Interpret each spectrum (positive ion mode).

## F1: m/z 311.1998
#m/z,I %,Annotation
311.2009,100,C21H27O2+ (precursor)
293.1898,22,C21H25O+ (loss of H2O)
269.1900,23,C19H25O+ (loss of C2H2O)
251.1799,14,C19H23+ (loss of C2H4O2)
241.1591,15,C17H21O+ (loss of C4H6O)
223.1485,6,C17H19+ (loss of C4H8O2)
211.1480,6,C16H19+ (loss of C5H8O2)
209.1333,7,C16H17+ (loss of C5H10O2)
183.1173,7,C14H15+ (loss of C7H12O2)
85.0648,67,C5H9O+
Which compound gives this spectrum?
Composition C21H27O2+; not identified further. Elutes at 159 s.

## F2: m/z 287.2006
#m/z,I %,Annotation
287.2003,100,C19H27O2+ (precursor)
269.1904,7,C19H25O+ (loss of H2O)
241.0387,12,
227.1796,46,C17H23+ (loss of C2H4O2)
223.0285,16,
171.1166,6,C13H15+ (loss of C6H12O2)
159.1171,6,C12H15+ (loss of C7H12O2)
145.1013,6,C11H13+ (loss of C8H14O2)
107.0854,6,C8H11+ (loss of C11H16O2)
95.0853,11,C7H11+ (loss of C12H16O2)
Which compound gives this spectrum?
Composition C19H27O2+; not identified further. Elutes at 160 s.

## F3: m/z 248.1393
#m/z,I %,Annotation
248.1392,100,C13H18N3O2+ (precursor)
231.1333,5,
230.1287,91,C13H16N3O+ (loss of H2O)
212.1177,17,C13H14N3+ (loss of 2 H2O)
185.1072,11,C12H13N2+ (loss of CH5NO2)
148.0867,5,C8H10N3+ (loss of C5H8O2)
84.9598,5,
What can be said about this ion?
Ion C13H18N3O2+, likely [M+H]+ of C13H17N3O2; structure open. Elutes at 166 s.
Ranked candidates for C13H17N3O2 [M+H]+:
OC12ONC(c3ccccn3)C1N1CCC2CC1 0.06
5-[(3-cyano-4,6-dimethyl-2-pyridinyl)amino]pentanoic acid, Cc1cc(C)c(C#N)c(NCCCCC(=O)O)n1 0.04
not listed 0.90

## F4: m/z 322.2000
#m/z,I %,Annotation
322.2010,100,C18H28NO4+ (precursor)
222.1491,24,C13H20NO2+ (loss of C5H8O2)
220.1606,6,
204.1389,37,C13H18NO+ (loss of C5H10O3)
176.1431,7,C12H18N+ (loss of C6H10O4)
101.0603,10,C5H9O2+
66.9439,6,
56.9456,5,
55.0549,6,C4H7+
Which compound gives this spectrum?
Composition C18H28NO4+; not identified further. Elutes at 169 s.

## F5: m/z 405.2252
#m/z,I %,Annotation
405.2246,100,C21H34NaO6+ (precursor)
388.2180,1,
387.2136,11,C21H32NaO5+ (loss of H2O)
208.1753,1,
What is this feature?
Composition C21H34NaO6+; not identified further. Elutes at 172 s.
Ranked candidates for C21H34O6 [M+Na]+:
Bicycloalternarene B, CC(=CCCC(C)(O)C1CC2=C(CCC(O)C2=O)O1)CCC(O)C(C)(C)O 0.22
Bicycloalternarene A, CC(C)=CCCC(C)(O)C(O)CCC(C)(O)C1CC2=C(CCC(O)C2=O)O1 0.08
not listed 0.70

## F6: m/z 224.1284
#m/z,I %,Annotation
224.1284,100,C12H18NO3+ (precursor)
165.0548,13,C9H9O3+ (loss of C3H9N)
164.1071,4,C10H14NO+ (loss of C2H4O2)
134.0964,4,C9H12N+ (loss of C3H6O3)
124.0757,59,C7H10NO+ (loss of C5H8O2)
121.0648,5,C8H9O+ (loss of C4H9NO2)
101.0598,14,C5H9O2+ (loss of C7H9NO)
93.0700,5,C7H9+ (loss of C5H9NO3)
93.0574,5,
55.0547,14,C4H7+ (loss of C8H11NO3)
What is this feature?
Composition C12H18NO3+; not identified further. Elutes at 174 s.

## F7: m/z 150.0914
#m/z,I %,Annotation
150.0913,100,C9H12NO+ (precursor)
132.0805,2,C9H10N+ (loss of H2O)
122.0964,10,C8H12N+ (loss of CO)
106.0651,34,C7H8N+ (loss of C2H4O)
105.0693,1,C8H9+ (loss of CH3NO)
90.9035,1,
83.0491,3,C5H7O+ (loss of C4H5N)
80.0496,11,C5H6N+ (loss of C4H6O)
68.0497,1,C4H6N+ (loss of C5H6O)
What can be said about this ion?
Composition C9H12NO+; not identified further. Elutes at 175 s.

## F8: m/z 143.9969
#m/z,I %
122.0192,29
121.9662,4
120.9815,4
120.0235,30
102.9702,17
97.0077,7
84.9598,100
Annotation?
No confident match or formula. Elutes at 176 s.

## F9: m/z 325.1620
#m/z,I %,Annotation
325.1628,30,C15H26NaO6+ (precursor)
307.1512,13,C15H24NaO5+ (loss of H2O)
264.1657,7,
263.1613,100,C14H24NaO3+ (loss of CH2O3)
79.8790,5,
59.8998,6,
What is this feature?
Ion C15H26NaO6+, likely [M+Na]+ of C15H26O6; structure open. Elutes at 176 s.

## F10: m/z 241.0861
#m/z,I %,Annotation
241.0870,12,C15H13O3+ (precursor)
131.0493,12,C9H7O+ (loss of C6H6O2)
107.0491,100,C7H7O+ (loss of C8H6O2)
What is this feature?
Ion C15H13O3+, likely [M+H]+ of C15H12O3; structure open. Elutes at 176 s.
Ranked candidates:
Phenoxodiol, Oc1ccc(C2=Cc3ccc(O)cc3OC2)cc1 as [M+H]+ 0.13
6a,11a-dihydro-6H-[1]benzofuro[3,2-c]chromen-3-ol, Oc1ccc2c(c1)OCC1c3ccccc3OC21 as [M+H]+ 0.08
2-[(4-hydroxyphenyl)methyl]-1-benzofuran-6-ol, Oc1ccc(Cc2cc3ccc(O)cc3o2)cc1 as [M+H]+ 0.04
tetrahydrodaidzein, Oc1ccc(C2COc3cc(O)ccc3C2O)cc1 as [M+H-H2O]+ 0.03
not listed 0.72

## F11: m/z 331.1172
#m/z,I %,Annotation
313.1070,14,C18H17O5+ (loss of H2O)
295.0966,11,C18H15O4+ (loss of 2 H2O)
165.0545,7,C9H9O3+ (loss of C9H10O3)
149.0598,100,C9H9O2+ (loss of C9H10O4)
123.0440,13,C7H7O2+
Annotation?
Ion C18H19O6+, likely [M+H]+ of C18H18O6; structure open. Likely class: Furanoid lignans. Elutes at 178 s.
Ranked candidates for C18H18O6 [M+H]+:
3,4-bis[(3,4-dihydroxyphenyl)methyl]oxolan-2-one, O=C1OCC(Cc2ccc(O)c(O)c2)C1Cc1ccc(O)c(O)c1 0.13
O=C1OCC(Cc2cc(O)cc(O)c2)C1Cc1cc(O)cc(O)c1 (in silico) 0.06
not listed 0.81

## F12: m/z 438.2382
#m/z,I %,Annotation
438.2369,25,C25H32N3O4+ (precursor)
292.2010,64,C16H26N3O2+ (loss of C9H6O2)
275.1748,9,C16H23N2O2+ (loss of C9H9NO2)
221.1289,10,C12H17N2O2+
205.1052,7,
204.1019,83,C12H14NO2+
195.1707,7,
147.0441,100,C9H7O2+
112.1260,5,
72.0811,32,C4H10N+
Annotation?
Formula C25H31N3O4, ion [M+H]+. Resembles Dicoumaroyl Spermidine (O=C(C=Cc1ccc(O)cc1)NCCCCNCCCNC(=O)C=Cc1ccc(O)cc1) but not peak for peak; possibly an isomer. (Benzene and substituted derivatives). Elutes at 181 s.

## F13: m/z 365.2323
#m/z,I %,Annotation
365.2322,37,C21H33O5+ (precursor)
347.2213,29,C21H31O4+ (loss of H2O)
329.2105,27,C21H29O3+ (loss of 2 H2O)
312.2032,13,
311.2000,100,C21H27O2+ (loss of 3 H2O)
293.1886,14,
265.1942,12,C20H25+ (loss of CH8O5)
251.1798,13,C19H23+ (loss of C2H10O5)
239.1793,12,C18H23+ (loss of C3H10O5)
81.0702,11,C6H9+
Which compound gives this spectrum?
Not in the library, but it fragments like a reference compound (CC(CCC(=O)O)C1CCC2C3C(=O)C(O)C4CC(O)CCC4(C)C3CCC12C) offset by -42.0470 = -C3H6. 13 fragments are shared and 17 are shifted. That gives C21H32O5 ([M+H]+). The scaffold is a hypothesis. Elutes at 183 s.

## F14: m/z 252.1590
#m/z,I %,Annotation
252.1591,100,C14H22NO3+ (precursor)
235.1524,5,
234.1490,58,C14H20NO2+ (loss of H2O)
206.1535,70,C13H20NO+ (loss of CH2O2)
149.0839,3,
What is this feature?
Ion C14H22NO3+, likely [M+H]+ of C14H21NO3; structure open. Elutes at 183 s.
Ranked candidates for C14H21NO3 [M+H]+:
CC(C)CC(NCCc1ccc(O)cc1)C(=O)O 0.10
8-(5-hydroxy-6-methyl-2-pyridinyl)octanoic acid, Cc1nc(CCCCCCCC(=O)O)ccc1O 0.06
2-[(2-hydroxy-2-phenylethyl)amino]-4-methylpentanoic acid, CC(C)CC(NCC(O)c1ccccc1)C(=O)O 0.05
not listed 0.79

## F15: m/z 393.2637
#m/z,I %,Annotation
393.2637,100,C23H37O5+ (precursor)
339.2311,10,C23H31O2+ (loss of 3 H2O)
321.2218,6,C23H29O+ (loss of H8O4)
157.1011,5,C12H13+
147.1164,6,C11H15+
145.1007,6,C11H13+
133.1014,13,C10H13+
131.0852,5,C10H11+
107.0855,15,C8H11+
81.0700,5,C6H9+
Best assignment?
Composition C23H37O5+; not identified further. Elutes at 187 s.

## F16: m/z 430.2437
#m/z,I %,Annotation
430.2414,27,C21H36NO8+ (precursor)
217.1274,5,
216.1231,100,C10H18NO4+
159.0652,29,C7H11O4+
123.1168,33,C9H15+
115.0387,7,C5H7O3+
84.0810,15,C5H10N+
81.0701,9,C6H9+
Best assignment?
Composition C21H36NO8+; not identified further. Likely class: Carboxylic acids and derivatives. Elutes at 187 s.

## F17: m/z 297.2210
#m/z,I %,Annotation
297.2207,100,C21H29O+ (precursor)
279.2104,30,C21H27+ (loss of H2O)
232.9279,15,
223.1479,16,C17H19+ (loss of C4H10O)
215.1429,13,C15H19O+ (loss of C6H10)
197.1324,10,C15H17+ (loss of C6H12O)
185.1320,9,C14H17+ (loss of C7H12O)
159.1169,14,C12H15+ (loss of C9H14O)
145.1015,12,C11H13+ (loss of C10H16O)
85.0648,31,C5H9O+
Best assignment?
Tentative composition C21H29O+. Elutes at 198 s.

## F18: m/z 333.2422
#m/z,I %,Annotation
333.2417,100,C21H33O3+ (precursor)
315.2310,72,C21H31O2+ (loss of H2O)
297.2206,86,C21H29O+ (loss of 2 H2O)
279.2098,32,C21H27+ (loss of 3 H2O)
253.1950,18,
215.1431,18,C15H19O+ (loss of C6H14O2)
149.1325,21,C11H17+ (loss of C10H16O3)
121.1009,21,C9H13+
95.0856,19,C7H11+
85.0650,25,C5H9O+
Identity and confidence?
[M+H]+ of C21H32O3. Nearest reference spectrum Alfaxalone, CC(=O)C1CCC2C3CCC4CC(O)CCC4(C)C3C(=O)CC12C; the fit is partial, so an isomer is as likely. Class: Lipids and lipid-like molecules > Steroids and steroid derivatives. Elutes at 198 s.

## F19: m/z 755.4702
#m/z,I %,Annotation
390.2328,12,
389.2296,100,C21H34NaO5+
371.2205,10,
What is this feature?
Composition C42H68NaO10+; not identified further. Likely class: Fatty Acyls. Elutes at 200 s.

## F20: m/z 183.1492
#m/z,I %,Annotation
164.0703,14,
156.1382,9,C9H18NO+ (loss of HCN)
136.0753,20,
118.9672,10,
113.9639,4,
72.0810,100,C4H10N+ (loss of C6H9NO)
57.0703,5,C4H9+ (loss of C6H10N2O)
Identity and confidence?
Composition C10H19N2O+; not identified further. Elutes at 200 s.

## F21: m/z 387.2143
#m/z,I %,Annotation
387.2140,100,C21H32NaO5+ (precursor)
370.2098,2,
369.2035,15,C21H30NaO4+ (loss of H2O)
322.7685,2,
213.9757,2,
Annotation?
Composition C21H32NaO5+; not identified further. Elutes at 208 s.
Ranked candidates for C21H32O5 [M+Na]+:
CCC=CCC(O)C=CC1C(O)CC2OC(=CCCCCC(=O)O)CC21 0.12
brassicicene F, COCC1(O)CCC2C1=CC1C(=C(C(C)C)C(=O)C1(C)O)CC(O)C2C 0.04
not listed 0.84

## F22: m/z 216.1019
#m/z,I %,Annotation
216.1014,100,C13H14NO2+ (precursor)
198.0919,16,C13H12NO+ (loss of H2O)
174.0911,9,C11H12NO+ (loss of C2H2O)
173.0832,22,C11H11NO+•
170.0970,8,C12H12N+ (loss of CH2O2)
157.0258,37,
156.0806,22,C11H10N+ (loss of C2H4O2)
155.0732,6,
117.0699,18,C9H9+ (loss of C4H5NO2)
91.0542,67,C7H7+ (loss of C6H7NO2)
Best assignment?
Composition C13H14NO2+; not identified further. Elutes at 208 s.

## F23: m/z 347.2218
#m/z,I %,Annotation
347.2215,100,C21H31O4+ (precursor)
329.2113,4,C21H29O3+ (loss of H2O)
311.2008,8,C21H27O2+ (loss of 2 H2O)
299.1994,16,C20H27O2+ (loss of CH4O2)
269.1892,4,C19H25O+ (loss of C2H6O3)
255.1751,4,C18H23O+ (loss of C3H8O3)
157.1015,3,C12H13+ (loss of C9H18O4)
145.1012,3,C11H13+
131.0858,3,C10H11+
123.0802,3,C8H11O+
Best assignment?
Composition C21H31O4+; not identified further. Elutes at 209 s.

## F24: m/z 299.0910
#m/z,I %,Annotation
299.0909,6,C17H15O5+ (precursor)
281.0802,13,C17H13O4+ (loss of H2O)
253.0854,22,C16H13O3+ (loss of CH2O2)
239.0695,12,C15H11O3+ (loss of C2H4O2)
193.0497,6,C10H9O4+ (loss of C7H6O)
161.0597,5,C10H9O2+ (loss of C7H6O3)
107.0491,100,C7H7O+ (loss of C10H8O4)
Annotation?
Composition C17H15O5+; not identified further. Elutes at 209 s.

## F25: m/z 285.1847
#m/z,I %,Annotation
285.1851,100,C19H25O2+ (precursor)
226.1668,12,
225.1640,86,C17H21+ (loss of C2H4O2)
183.1166,14,C14H15+ (loss of C5H10O2)
173.0964,29,C12H13O+ (loss of C7H12O)
148.0476,15,
147.0441,49,C9H7O2+ (loss of C10H18)
131.0858,10,C10H11+ (loss of C9H14O2)
121.0648,24,C8H9O+ (loss of C11H16O)
107.0855,26,C8H11+ (loss of C11H14O2)
Annotation?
Composition C19H25O2+; not identified further. Elutes at 214 s.

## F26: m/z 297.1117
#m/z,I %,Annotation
297.1117,31,C18H17O4+ (precursor)
279.1009,12,C18H15O3+ (loss of H2O)
261.0899,4,C18H13O2+ (loss of 2 H2O)
250.9390,5,
232.9280,10,
165.0545,10,C9H9O3+ (loss of C9H8O)
149.0597,49,C9H9O2+ (loss of C9H8O2)
134.0681,6,
133.0647,100,C9H9O+ (loss of C9H8O3)
105.0698,4,C8H9+ (loss of C10H8O4)
What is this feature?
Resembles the [M+H-H2O]+ spectrum of Enterolactone (O=C1OCC(Cc2cccc(O)c2)C1Cc1cccc(O)c1, m/z 281.1172); the precursor differs by +O. 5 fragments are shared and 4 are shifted. That gives C18H17O4+. Most simply an extra oxygen (hydroxylated or oxidized form), position undetermined. The formula is firmer than the structure. Elutes at 214 s.

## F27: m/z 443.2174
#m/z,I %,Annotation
267.1706,33,C14H23N2O3+ (loss of C10H8O3)
250.1432,9,C14H20NO3+ (loss of C10H11NO3)
177.0545,100,C10H9O3+
145.0283,27,C9H5O2+
What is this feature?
Composition C24H31N2O6+; not identified further. Likely class: Cinnamic acids and derivatives. Elutes at 215 s.

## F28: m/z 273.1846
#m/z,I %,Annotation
273.1848,100,C18H25O2+ (precursor)
232.9277,6,
213.1637,59,C16H21+ (loss of C2H4O2)
211.1475,7,C16H19+ (loss of C2H6O2)
171.1166,10,C13H15+ (loss of C5H10O2)
157.1013,17,C12H13+ (loss of C6H12O2)
145.1014,33,C11H13+ (loss of C7H12O2)
143.0856,7,C11H11+ (loss of C7H14O2)
131.0852,57,C10H11+ (loss of C8H14O2)
119.0854,6,C9H11+ (loss of C9H14O2)
Which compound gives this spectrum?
Composition C18H25O2+; not identified further. Elutes at 220 s.

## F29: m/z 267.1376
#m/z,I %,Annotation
267.1376,20,C18H19O2+ (precursor)
173.0968,6,C12H13O+ (loss of C6H6O)
159.0802,11,C11H11O+ (loss of C7H8O)
147.0804,16,C10H11O+ (loss of C8H8O)
133.0647,29,C9H9O+ (loss of C9H10O)
121.0652,8,C8H9O+ (loss of C10H10O)
107.0491,100,C7H7O+ (loss of C11H12O)
Identity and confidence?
Composition C18H19O2+; not identified further. Elutes at 221 s.

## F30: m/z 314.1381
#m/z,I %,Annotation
314.1396,11,C18H20NO4+ (precursor)
183.1184,6,
177.0547,100,C10H9O3+ (loss of C8H11NO)
156.0768,21,
147.1164,8,C11H15+ (loss of C7H5NO4)
145.0285,21,C9H5O2+ (loss of C9H15NO2)
133.0650,7,C9H9O+ (loss of C9H11NO3)
121.0648,29,C8H9O+ (loss of C10H11NO3)
109.1014,6,C8H13+
108.0447,6,C6H6NO+
Best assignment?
Composition C18H20NO4+; not identified further. Likely class: Phenols. Elutes at 221 s.

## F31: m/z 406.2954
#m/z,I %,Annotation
406.2961,100,C24H40NO4+ (precursor)
389.2898,3,
388.2852,28,C24H38NO3+ (loss of H2O)
353.2487,2,C24H33O2+ (loss of 2 H2O + NH3)
159.1161,2,C12H15+
135.1175,2,C10H15+
133.1011,2,C10H13+
121.1015,2,C9H13+
95.0852,2,C7H11+
81.0701,3,C6H9+
Annotation?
Ion C24H40NO4+, likely [M+H]+ of C24H39NO4; structure open. Elutes at 224 s.
Ranked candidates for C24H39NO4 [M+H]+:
CC(CCC(=O)O)C1CCC2C3NC(=O)CC4CC(O)CCC4(C)C3CCC12C 0.14
CC(CCC(=O)O)C1CCC2C3C(=NO)CC4CC(O)CCC4(C)C3CCC12C 0.10
CC(CCC(=O)O)C1CCC2C3CCC4CC(O)CCC4(C)C3CC(=O)NC12C 0.04
not listed 0.72

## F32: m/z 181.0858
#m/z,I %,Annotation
181.0860,29,C10H13O3+ (precursor)
140.0681,10,
139.9879,7,
136.0840,7,
135.0804,100,C9H11O+ (loss of CH2O2)
134.0128,6,
116.9719,17,
116.0020,9,
97.9914,9,
56.9653,26,
Annotation?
Ion C10H13O3+, likely [M+H]+ of C10H12O3; structure open. Elutes at 226 s.

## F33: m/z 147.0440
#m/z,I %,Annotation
147.0440,88,C9H7O2+ (precursor)
120.0523,6,
119.0492,100,C8H7O+ (loss of CO)
91.0542,35,C7H7+ (loss of C2O2)
Best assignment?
Composition C9H7O2+; not identified further. May be an in-source fragment. Elutes at 230 s.

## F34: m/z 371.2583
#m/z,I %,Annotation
371.2596,95,C24H35O3+ (precursor)
354.2495,11,
353.2472,100,C24H33O2+ (loss of H2O)
335.2372,19,C24H31O+ (loss of 2 H2O)
159.1172,23,C12H15+
157.1013,26,C12H13+
147.1174,10,C11H15+
145.1007,10,C11H13+
105.0696,10,C8H9+
95.0857,21,C7H11+
What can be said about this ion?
Level 3: related to the [M+H-2H2O]+ ion of Muricholic acid, CC(CCC(=O)O)C1CCC2C3C(O)C(O)C4CC(O)CCC4(C)C3CCC12C, with -H2 (-2.0157 Da). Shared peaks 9, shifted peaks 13. Ion formula C24H35O3+. The formula is firmer than the structure. Elutes at 234 s.

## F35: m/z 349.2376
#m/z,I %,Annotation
349.2375,31,C21H33O4+ (precursor)
331.2266,100,C21H31O3+ (loss of H2O)
313.2156,77,C21H29O2+ (loss of 2 H2O)
295.2060,25,C21H27O+ (loss of 3 H2O)
289.2157,72,C19H29O2+ (loss of C2H4O2)
271.2053,41,C19H27O+ (loss of C2H6O3)
253.1953,25,C19H25+ (loss of C2H8O4)
147.1169,29,C11H15+
107.0855,17,C8H11+
85.0649,37,C5H9O+
Identity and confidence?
Ion C21H33O4+, likely [M+H]+ of C21H32O4; structure open. Likely class: Steroids and steroid derivatives. Elutes at 244 s.
Ranked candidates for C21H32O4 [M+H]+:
CC(=O)C1(O)CCC2C3CCC4CC(O)CCC4(C)C3C(=O)CC21C 0.35
CC(=O)C1CCC2C3CCC4CC(O)C(O)CC4(C)C3C(=O)CC12C 0.09
Alfadolone, CC12CC(=O)C3C(CCC4CC(O)CCC43C)C1CCC2C(=O)CO 0.08
CC(=O)C1CCC2C3CCC4CC(=O)C(O)(O)CC4(C)C3CCC12C 0.04
CC(=O)C1CCC2C3CCC4CC5(O)CCC4(C)C3(O5)C(O)CC12C 0.03
not listed 0.41

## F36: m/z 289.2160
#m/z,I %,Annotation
289.2159,100,C19H29O2+ (precursor)
271.2053,7,C19H27O+ (loss of H2O)
253.1950,4,C19H25+ (loss of 2 H2O)
187.1481,6,C14H19+ (loss of C5H10O2)
145.1010,5,C11H13+ (loss of C8H16O2)
122.0964,4,
97.0649,48,C6H9O+ (loss of C13H20O)
95.0853,5,C7H11+ (loss of C12H18O2)
85.0649,10,C5H9O+
71.0494,8,C4H7O+
Identity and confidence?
Composition C19H29O2+; not identified further. May be an in-source fragment of F35. Elutes at 244 s.

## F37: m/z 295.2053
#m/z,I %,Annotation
295.2051,100,C21H27O+ (precursor)
277.1941,12,C21H25+ (loss of H2O)
267.2103,16,C20H27+ (loss of CO)
253.1957,16,C19H25+ (loss of C2H2O)
251.1801,10,C19H23+ (loss of C2H4O)
239.1436,16,C17H19O+ (loss of C4H8)
225.1639,10,C17H21+ (loss of C4H6O)
225.1286,12,
213.1278,23,C15H17O+ (loss of C6H10)
211.1478,14,C16H19+ (loss of C5H8O)
What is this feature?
Composition C21H27O+; not identified further. Elutes at 244 s.

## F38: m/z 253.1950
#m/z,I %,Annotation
253.1951,100,C19H25+ (precursor)
225.1641,9,C17H21+ (loss of C2H4)
211.1482,18,C16H19+ (loss of C3H6)
198.1378,3,
197.1329,21,C15H17+ (loss of C4H8)
183.1172,20,C14H15+ (loss of C5H10)
169.1009,8,C13H13+ (loss of C6H12)
155.0853,16,C12H11+ (loss of C7H14)
141.0698,15,C11H9+ (loss of C8H16)
137.0599,5,
What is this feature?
Composition C19H25+; not identified further. Elutes at 245 s.

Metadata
Organism: Rattus norvegicus
Mass spectrometer: Q Exactive
Preparation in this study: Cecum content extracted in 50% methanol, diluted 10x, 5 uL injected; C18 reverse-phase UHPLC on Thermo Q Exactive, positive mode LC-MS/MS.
This injection: extract: 50% MeOH; material: cecum; setting: site MI; method: C18 reverse phase, positive mode, Q Exactive
Title: CMI - SEED - Cecum Metabolomics
